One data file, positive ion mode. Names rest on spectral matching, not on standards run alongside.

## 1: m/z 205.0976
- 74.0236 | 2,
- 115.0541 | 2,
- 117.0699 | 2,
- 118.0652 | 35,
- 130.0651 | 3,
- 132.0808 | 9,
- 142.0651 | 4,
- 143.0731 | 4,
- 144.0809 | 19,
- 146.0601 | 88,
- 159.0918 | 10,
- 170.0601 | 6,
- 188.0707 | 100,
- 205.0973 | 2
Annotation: Neutral formula C11H12N2O2 ([M+H]+); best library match Tryptophan, SMILES NC(Cc1c[nH]c2ccccc12)C(=O)O. Class: Indoles and derivatives. Eluted at 183 s.
Annotated peaks: 205.0973: precursor; 188.0707: C11H10NO2+ (NH3 lost); 170.0601: C11H8NO+ (H2O + NH3 lost); 159.0918: C10H11N2+ tryptophan immonium; 146.0601: C9H8NO+ (C2H5NO lost); 144.0809: C10H10N+ (CH3NO2 lost); 142.0651: C10H8N+ (CH5NO2 lost); 132.0808: C9H10N+ (*Cc1c[nH]c2ccccc12); 130.0651: C9H8N+ indolylmethyl (quinolinium); 118.0652: C8H8N+ (*c1c[nH]c2ccccc12); 117.0699: C9H9+ (C2H4N2O2 lost); 115.0541: C9H7+ (C2H6N2O2 lost); 74.0236: C2H4NO2+

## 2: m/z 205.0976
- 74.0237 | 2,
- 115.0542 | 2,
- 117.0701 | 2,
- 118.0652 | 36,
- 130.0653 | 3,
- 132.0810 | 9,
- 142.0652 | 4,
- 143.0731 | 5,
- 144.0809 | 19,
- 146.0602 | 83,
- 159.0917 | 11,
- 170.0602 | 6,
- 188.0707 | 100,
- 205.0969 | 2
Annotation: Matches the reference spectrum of Tryptophan. Formula C11H12N2O2, ion [M+H]+, structure NC(Cc1c[nH]c2ccccc12)C(=O)O. Belongs to Organoheterocyclic compounds > Indoles and derivatives. Eluted at 187 s.
Annotated peaks: 205.0969: precursor; 188.0707: C11H10NO2+ (NH3 lost); 170.0602: C11H8NO+ (H2O + NH3 lost); 159.0917: C10H11N2+ tryptophan immonium; 146.0602: C9H8NO+ (C2H5NO lost); 144.0809: C10H10N+ (CH3NO2 lost); 142.0652: C10H8N+ (CH5NO2 lost); 132.0810: C9H10N+ (*Cc1c[nH]c2ccccc12); 130.0653: C9H8N+ indolylmethyl (quinolinium); 118.0652: C8H8N+ (*c1c[nH]c2ccccc12); 117.0701: C9H9+ (C2H4N2O2 lost); 115.0542: C9H7+ (C2H6N2O2 lost); 74.0237: C2H4NO2+

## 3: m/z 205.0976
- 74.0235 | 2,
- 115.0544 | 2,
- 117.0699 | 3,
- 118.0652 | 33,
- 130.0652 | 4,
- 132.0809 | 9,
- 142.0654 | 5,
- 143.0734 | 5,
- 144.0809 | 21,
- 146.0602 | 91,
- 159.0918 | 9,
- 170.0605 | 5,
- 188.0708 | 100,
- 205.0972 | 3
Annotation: [M+H]+ of Tryptophan (C11H12N2O2); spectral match. c1ccc2c(CC(N)C(=O)O)c[nH]c2c1. Class: Indoles and derivatives. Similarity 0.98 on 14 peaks. Eluted at 190 s.
Annotated peaks: 205.0972: precursor; 188.0708: C11H10NO2+ (NH3 lost); 170.0605: C11H8NO+ (H2O + NH3 lost); 159.0918: C10H11N2+ tryptophan immonium; 146.0602: C9H8NO+ (C2H5NO lost); 144.0809: C10H10N+ (CH3NO2 lost); 142.0654: C10H8N+ (CH5NO2 lost); 132.0809: C9H10N+ (*Cc1c[nH]c2ccccc12); 130.0652: C9H8N+ indolylmethyl (quinolinium); 118.0652: C8H8N+ (*c1c[nH]c2ccccc12); 117.0699: C9H9+ (C2H4N2O2 lost); 115.0544: C9H7+ (C2H6N2O2 lost); 74.0235: C2H4NO2+

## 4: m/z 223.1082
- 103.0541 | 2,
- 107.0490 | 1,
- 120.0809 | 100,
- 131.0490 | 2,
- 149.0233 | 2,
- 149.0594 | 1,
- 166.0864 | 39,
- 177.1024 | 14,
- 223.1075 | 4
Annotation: C11H14N2O3, seen as [M+H]+. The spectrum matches Glycyl-L-phenylalanine, NCC(=O)NC(Cc1ccccc1)C(=O)O (MSI level 2). (Organic acids and derivatives > Carboxylic acids and derivatives). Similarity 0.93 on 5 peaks. Eluted at 191 s.
Annotated peaks: 223.1075: precursor; 177.1024: C10H13N2O+ (CH2O2 lost); 166.0864: C9H12NO2+ (*NC(Cc1ccccc1)C(=O)O); 149.0594: C9H9O2+ (*C(Cc1ccccc1)C(=O)O); 131.0490: C9H7O+ (C2H8N2O2 lost); 120.0809: C8H10N+ phenylalanine immonium; 103.0541: C8H7+

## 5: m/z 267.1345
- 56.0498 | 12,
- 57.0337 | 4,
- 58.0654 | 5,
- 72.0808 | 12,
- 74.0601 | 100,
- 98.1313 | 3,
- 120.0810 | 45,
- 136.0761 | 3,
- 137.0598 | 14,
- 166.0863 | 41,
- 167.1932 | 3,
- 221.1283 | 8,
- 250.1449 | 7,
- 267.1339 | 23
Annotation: C13H18N2O4, seen as [M+H]+. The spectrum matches H-Thr-Phe-OH, CC(O)C(N)C(=O)NC(Cc1ccccc1)C(=O)O (MSI level 2). No standard was run, so an isomer is possible. (Organic acids and derivatives > Carboxylic acids and derivatives). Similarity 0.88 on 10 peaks. Eluted at 191 s.
Annotated peaks: 267.1339: precursor; 221.1283: C12H17N2O2+ (CH2O2 lost); 166.0863: C9H12NO2+ (*NC(Cc1ccccc1)C(=O)O); 137.0598: C8H9O2+; 136.0761: C8H10NO+; 120.0810: C8H10N+ phenylalanine immonium; 74.0601: C3H8NO+; 72.0808: C4H10N+; 58.0654: C3H8N+; 57.0337: C3H5O+; 56.0498: C3H6N+

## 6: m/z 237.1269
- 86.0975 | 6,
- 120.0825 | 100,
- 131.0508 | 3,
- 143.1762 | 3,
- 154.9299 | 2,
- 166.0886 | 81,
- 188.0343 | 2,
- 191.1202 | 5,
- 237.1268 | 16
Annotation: No annotation. Eluted at 197 s.

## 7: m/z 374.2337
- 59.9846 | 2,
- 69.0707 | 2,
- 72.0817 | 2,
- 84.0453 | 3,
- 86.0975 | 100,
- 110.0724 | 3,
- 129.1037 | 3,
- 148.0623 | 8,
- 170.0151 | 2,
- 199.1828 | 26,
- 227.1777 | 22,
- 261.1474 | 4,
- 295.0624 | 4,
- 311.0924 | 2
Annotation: Unknown. Eluted at 210 s.

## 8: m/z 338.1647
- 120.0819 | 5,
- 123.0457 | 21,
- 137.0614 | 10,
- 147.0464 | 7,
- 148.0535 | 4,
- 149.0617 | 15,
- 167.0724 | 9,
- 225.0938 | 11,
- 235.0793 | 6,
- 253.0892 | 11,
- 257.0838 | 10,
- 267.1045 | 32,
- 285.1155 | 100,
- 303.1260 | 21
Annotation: Unassigned. Eluted at 229 s.

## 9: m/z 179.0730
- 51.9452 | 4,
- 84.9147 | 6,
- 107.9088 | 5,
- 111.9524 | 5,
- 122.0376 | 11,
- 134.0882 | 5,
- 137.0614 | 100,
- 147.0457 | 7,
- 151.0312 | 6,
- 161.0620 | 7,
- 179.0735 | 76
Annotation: Not annotated. Eluted at 237 s.

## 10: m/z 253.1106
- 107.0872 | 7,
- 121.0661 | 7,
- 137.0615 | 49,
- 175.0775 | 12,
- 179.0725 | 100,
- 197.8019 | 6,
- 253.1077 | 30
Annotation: Not annotated. Eluted at 237 s.

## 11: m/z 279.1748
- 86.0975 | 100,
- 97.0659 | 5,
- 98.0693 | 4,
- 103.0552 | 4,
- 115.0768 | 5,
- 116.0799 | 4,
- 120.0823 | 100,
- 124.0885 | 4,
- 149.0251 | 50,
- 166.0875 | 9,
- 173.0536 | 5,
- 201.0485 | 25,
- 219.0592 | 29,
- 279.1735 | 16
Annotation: Unknown. Eluted at 250 s.

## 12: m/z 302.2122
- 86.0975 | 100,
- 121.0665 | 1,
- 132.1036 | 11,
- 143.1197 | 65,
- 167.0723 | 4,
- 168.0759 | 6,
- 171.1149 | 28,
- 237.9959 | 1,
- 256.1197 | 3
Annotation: Unknown. Eluted at 252 s.

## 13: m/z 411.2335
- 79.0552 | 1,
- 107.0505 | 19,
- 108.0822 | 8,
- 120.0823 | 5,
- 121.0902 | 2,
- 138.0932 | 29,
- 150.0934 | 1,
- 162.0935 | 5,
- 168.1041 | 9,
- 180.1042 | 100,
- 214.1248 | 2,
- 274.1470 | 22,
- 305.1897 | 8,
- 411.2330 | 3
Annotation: Unassigned. Eluted at 259 s.

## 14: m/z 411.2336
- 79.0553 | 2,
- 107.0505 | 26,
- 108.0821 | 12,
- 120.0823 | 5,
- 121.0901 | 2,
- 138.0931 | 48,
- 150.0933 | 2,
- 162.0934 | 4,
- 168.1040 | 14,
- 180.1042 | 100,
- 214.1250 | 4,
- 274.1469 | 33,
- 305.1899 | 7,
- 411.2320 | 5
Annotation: No confident match or formula. Eluted at 262 s.

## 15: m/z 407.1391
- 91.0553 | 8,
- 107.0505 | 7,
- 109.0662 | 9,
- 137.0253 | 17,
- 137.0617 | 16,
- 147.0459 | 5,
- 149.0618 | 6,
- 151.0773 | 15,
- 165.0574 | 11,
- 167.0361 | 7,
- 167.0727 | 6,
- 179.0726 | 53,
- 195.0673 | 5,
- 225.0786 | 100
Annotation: No confident match or formula. Eluted at 268 s.

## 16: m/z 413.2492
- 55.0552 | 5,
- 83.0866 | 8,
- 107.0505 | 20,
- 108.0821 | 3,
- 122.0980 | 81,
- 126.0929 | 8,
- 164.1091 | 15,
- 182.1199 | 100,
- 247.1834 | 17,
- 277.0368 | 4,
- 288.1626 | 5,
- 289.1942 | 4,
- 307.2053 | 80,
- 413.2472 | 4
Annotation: No annotation. Eluted at 270 s.

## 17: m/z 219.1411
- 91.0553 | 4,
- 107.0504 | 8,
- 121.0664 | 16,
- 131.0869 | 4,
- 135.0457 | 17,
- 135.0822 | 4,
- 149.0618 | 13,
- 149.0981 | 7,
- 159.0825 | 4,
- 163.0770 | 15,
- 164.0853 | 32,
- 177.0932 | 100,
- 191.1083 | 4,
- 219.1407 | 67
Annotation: No confident match or formula. Eluted at 280 s.

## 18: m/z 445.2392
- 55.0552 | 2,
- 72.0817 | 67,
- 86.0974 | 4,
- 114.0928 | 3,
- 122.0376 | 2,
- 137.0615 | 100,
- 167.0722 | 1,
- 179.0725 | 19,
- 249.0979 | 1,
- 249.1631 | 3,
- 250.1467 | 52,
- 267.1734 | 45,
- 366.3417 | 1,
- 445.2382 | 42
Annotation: No confident match or formula. Eluted at 281 s.

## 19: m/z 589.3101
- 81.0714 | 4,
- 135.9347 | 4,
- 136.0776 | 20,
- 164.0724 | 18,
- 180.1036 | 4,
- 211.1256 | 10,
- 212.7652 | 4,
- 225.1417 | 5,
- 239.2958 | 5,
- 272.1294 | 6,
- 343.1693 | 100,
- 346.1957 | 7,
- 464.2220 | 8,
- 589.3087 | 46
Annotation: No annotation. Eluted at 294 s.

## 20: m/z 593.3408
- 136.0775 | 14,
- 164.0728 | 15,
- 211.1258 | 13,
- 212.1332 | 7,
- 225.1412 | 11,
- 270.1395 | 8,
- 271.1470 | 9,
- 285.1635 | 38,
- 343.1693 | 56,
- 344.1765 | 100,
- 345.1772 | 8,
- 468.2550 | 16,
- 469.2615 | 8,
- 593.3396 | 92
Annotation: Unknown. Eluted at 296 s.

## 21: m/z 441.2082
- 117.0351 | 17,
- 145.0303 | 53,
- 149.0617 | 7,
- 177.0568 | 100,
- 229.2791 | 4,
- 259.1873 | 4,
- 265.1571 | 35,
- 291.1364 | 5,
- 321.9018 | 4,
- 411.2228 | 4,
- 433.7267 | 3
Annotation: Unknown. Eluted at 297 s.

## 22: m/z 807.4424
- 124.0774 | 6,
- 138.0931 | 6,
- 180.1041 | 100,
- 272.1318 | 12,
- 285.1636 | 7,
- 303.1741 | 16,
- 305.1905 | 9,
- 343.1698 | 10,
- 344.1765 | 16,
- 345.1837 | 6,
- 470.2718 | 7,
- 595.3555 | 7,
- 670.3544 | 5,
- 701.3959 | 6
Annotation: No confident match or formula. Eluted at 310 s.

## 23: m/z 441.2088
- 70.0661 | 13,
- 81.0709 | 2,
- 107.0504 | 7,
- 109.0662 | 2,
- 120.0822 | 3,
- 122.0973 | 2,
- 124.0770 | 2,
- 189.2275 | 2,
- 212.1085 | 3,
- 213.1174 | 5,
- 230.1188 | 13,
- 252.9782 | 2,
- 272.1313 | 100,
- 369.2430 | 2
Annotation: Unknown. Eluted at 312 s.

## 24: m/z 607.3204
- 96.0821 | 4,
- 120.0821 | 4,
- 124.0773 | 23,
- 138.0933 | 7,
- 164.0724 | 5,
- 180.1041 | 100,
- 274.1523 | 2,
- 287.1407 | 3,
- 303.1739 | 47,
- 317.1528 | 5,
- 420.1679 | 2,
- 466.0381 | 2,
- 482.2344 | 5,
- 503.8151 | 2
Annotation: No annotation. Eluted at 316 s.

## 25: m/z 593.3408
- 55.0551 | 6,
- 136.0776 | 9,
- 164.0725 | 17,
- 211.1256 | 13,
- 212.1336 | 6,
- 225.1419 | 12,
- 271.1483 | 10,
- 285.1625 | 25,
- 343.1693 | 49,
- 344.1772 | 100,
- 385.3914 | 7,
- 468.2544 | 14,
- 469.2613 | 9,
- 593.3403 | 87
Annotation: No confident match or formula. Eluted at 317 s.

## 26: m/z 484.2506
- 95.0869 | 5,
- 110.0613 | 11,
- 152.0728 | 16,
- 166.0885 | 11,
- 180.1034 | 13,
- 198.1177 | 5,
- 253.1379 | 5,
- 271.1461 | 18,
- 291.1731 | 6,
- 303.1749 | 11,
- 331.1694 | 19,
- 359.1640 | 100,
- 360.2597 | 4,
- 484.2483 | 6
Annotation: No confident match or formula. Eluted at 320 s.

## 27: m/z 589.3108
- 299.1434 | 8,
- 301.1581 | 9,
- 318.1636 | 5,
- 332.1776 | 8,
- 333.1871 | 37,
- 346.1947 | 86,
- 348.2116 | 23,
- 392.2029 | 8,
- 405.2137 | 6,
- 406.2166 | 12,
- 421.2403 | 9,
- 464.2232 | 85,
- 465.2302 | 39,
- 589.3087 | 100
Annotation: No confident match or formula. Eluted at 327 s.

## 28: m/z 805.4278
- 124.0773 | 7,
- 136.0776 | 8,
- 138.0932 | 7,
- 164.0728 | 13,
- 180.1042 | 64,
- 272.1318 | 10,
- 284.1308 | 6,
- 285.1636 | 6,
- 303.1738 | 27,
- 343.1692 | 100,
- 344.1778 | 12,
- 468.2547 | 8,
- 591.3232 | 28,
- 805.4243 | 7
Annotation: Unknown. Eluted at 328 s.

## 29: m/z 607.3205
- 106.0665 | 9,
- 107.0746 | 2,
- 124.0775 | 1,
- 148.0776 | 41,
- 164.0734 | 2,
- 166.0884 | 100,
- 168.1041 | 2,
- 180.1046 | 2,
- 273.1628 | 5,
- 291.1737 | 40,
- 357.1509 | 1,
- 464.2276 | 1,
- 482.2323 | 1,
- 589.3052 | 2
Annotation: Not annotated. Eluted at 335 s.

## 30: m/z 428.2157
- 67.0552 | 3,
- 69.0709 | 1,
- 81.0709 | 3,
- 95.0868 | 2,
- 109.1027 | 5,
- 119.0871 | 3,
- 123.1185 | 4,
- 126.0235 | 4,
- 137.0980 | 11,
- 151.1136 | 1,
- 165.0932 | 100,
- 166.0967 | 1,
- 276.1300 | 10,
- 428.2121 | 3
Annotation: Unknown. Eluted at 335 s.

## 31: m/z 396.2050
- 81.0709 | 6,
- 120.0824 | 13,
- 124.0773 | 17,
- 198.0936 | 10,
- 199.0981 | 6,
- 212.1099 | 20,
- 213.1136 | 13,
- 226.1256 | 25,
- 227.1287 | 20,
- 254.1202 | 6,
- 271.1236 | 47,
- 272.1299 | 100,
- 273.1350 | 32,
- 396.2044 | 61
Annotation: Unknown. Eluted at 340 s.

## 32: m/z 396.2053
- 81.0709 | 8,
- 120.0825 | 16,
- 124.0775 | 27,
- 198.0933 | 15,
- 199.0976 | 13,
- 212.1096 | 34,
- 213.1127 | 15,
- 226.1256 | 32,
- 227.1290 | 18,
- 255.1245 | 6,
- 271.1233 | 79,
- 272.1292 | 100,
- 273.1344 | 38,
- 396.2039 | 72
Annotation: No annotation. Eluted at 344 s.

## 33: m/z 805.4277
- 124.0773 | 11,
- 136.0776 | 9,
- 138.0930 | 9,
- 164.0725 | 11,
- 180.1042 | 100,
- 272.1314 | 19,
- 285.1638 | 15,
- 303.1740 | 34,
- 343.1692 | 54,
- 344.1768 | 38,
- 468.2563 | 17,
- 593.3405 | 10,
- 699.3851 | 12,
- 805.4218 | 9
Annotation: Not annotated. Eluted at 358 s.

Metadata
Organism or sample type: Mus musculus
MS platform: Q Exactive
Title: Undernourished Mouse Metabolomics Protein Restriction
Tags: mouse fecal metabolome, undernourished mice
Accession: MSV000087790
